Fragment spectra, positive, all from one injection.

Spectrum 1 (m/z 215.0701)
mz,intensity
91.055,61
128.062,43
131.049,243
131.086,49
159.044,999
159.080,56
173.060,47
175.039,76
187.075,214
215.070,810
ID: The ion is C13H11O3+. Collision energy 27.5.
Fragment ions: 215.070: C13H11O3+ (precursor); 187.075: C12H11O2+; 175.039: C10H7O3+; 173.060: C11H9O2+; 159.080: C11H11O+; 159.044: C10H7O2+; 131.086: C10H11+; 131.049: C9H7O+; 91.055: C7H7+

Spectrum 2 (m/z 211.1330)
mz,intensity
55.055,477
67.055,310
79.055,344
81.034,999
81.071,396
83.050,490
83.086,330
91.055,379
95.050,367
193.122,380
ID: The ion is C12H19O3+. Collision energy 27.5.
Structure candidates for C12H18O3 [M+H]+, most likely first: 2-furan-octanoic acid, O=C(O)CCCCCCCc1ccco1 (47%); something else (53%)
Fragment ions: 193.122: C12H17O2+; 95.050: C6H7O+; 91.055: C7H7+; 83.086: C6H11+; 83.050: C5H7O+; 81.071: C6H9+; 81.034: C5H5O+; 79.055: C6H7+; 67.055: C5H7+; 55.055: C4H7+

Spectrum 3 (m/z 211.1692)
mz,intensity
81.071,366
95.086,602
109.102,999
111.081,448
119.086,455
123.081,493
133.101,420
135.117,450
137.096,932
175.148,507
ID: The ion is C13H23O2+. Collision energy 27.5.
Fragment ions: 175.148: C13H19+; 137.096: C9H13O+; 135.117: C10H15+; 133.101: C10H13+; 123.081: C8H11O+; 111.081: C7H11O+; 109.102: C8H13+; 95.086: C7H11+; 81.071: C6H9+

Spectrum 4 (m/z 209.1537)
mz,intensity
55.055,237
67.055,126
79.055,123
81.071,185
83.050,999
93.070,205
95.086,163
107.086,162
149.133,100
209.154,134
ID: The ion is C13H21O2+. Collision energy 27.5.
Fragment ions: 209.154: C13H21O2+ (precursor); 149.133: C11H17+; 107.086: C8H11+; 95.086: C7H11+; 93.070: C7H9+; 83.050: C5H7O+; 81.071: C6H9+; 79.055: C6H7+; 67.055: C5H7+; 55.055: C4H7+

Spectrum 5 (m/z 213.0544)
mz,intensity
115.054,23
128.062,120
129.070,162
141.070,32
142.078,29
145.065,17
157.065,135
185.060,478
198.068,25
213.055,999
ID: The ion is C13H9O3+. Collision energy 27.5.
Fragment ions: 213.055: C13H9O3+ (precursor); 185.060: C12H9O2+; 157.065: C11H9O+; 141.070: C11H9+; 129.070: C10H9+; 128.062: C10H8+•; 115.054: C9H7+

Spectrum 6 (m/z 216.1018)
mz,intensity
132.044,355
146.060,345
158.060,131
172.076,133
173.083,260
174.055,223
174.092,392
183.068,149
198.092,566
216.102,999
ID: The ion is C13H14NO2+. Collision energy 27.5.
Fragment ions: 216.102: C13H14NO2+ (precursor); 198.092: C13H12NO+; 183.068: C12H9NO+•; 174.092: C11H12NO+; 174.055: C10H8NO2+; 173.083: C11H11NO+•; 172.076: C11H10NO+; 158.060: C10H8NO+; 146.060: C9H8NO+; 132.044: C8H6NO+

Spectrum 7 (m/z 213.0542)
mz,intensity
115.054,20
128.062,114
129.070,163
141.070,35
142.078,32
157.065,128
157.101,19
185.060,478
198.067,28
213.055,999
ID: The ion is C13H9O3+. Collision energy 27.5.
Structure candidates for C13H8O3 [M+H]+, most likely first: pyrano[2,3-g][1]benzoxepin-2-one, O=c1ccc2ccc3c(c2o1)C=CC=CO3 (33%); something else (67%)
Fragment ions: 213.055: C13H9O3+ (precursor); 185.060: C12H9O2+; 157.065: C11H9O+; 141.070: C11H9+; 129.070: C10H9+; 128.062: C10H8+•; 115.054: C9H7+

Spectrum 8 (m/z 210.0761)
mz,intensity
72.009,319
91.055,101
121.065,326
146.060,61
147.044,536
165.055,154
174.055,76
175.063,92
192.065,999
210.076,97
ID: Likely formula C10H11NO4 ([M+H]+, ion C10H12NO4+). Collision energy 27.5.
Fragment ions: 210.076: C10H12NO4+ (precursor); 192.065: C10H10NO3+; 174.055: C10H8NO2+; 165.055: C9H9O3+; 147.044: C9H7O2+; 146.060: C9H8NO+; 121.065: C8H9O+; 91.055: C7H7+; 72.009: C2H2NO2+

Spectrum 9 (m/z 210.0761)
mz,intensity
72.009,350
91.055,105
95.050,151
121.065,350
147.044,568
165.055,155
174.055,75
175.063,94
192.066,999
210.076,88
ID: Likely formula C10H11NO4 ([M+H]+, ion C10H12NO4+). Collision energy 27.5.
Fragment ions: 210.076: C10H12NO4+ (precursor); 192.066: C10H10NO3+; 174.055: C10H8NO2+; 165.055: C9H9O3+; 147.044: C9H7O2+; 121.065: C8H9O+; 95.050: C6H7O+; 91.055: C7H7+; 72.009: C2H2NO2+

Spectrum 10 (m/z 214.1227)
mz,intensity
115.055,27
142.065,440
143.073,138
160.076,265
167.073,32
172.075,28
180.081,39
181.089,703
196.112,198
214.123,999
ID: Likely formula C14H15NO ([M+H]+, ion C14H16NO+). Collision energy 27.5.
Fragment ions: 214.123: C14H16NO+ (precursor); 196.112: C14H14N+; 181.089: C13H11N+•; 180.081: C13H10N+; 160.076: C10H10NO+; 143.073: C10H9N+•; 142.065: C10H8N+

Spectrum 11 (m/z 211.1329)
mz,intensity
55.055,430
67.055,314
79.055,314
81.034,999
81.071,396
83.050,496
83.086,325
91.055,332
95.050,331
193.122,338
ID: The ion is C12H19O3+. Collision energy 27.5.
Structure candidates for C12H18O3 [M+H]+, most likely first: 2-furan-octanoic acid, O=C(O)CCCCCCCc1ccco1 (47%); something else (53%)
Fragment ions: 193.122: C12H17O2+; 95.050: C6H7O+; 91.055: C7H7+; 83.086: C6H11+; 83.050: C5H7O+; 81.071: C6H9+; 81.034: C5H5O+; 79.055: C6H7+; 67.055: C5H7+; 55.055: C4H7+

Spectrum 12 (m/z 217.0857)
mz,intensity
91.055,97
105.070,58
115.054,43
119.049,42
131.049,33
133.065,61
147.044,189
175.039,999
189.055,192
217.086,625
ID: Tentative composition C13H13O3+. Collision energy 27.5.
Fragment ions: 217.086: C13H13O3+ (precursor); 189.055: C11H9O3+; 175.039: C10H7O3+; 147.044: C9H7O2+; 133.065: C9H9O+; 119.049: C8H7O+; 115.054: C9H7+; 105.070: C8H9+; 91.055: C7H7+

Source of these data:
Organism listed for the study: Citrus trifoliata
Acquired on: Q Exactive
Study: Reference metabolome of Citrus trifoliata, several tissues, redundant spectra removed
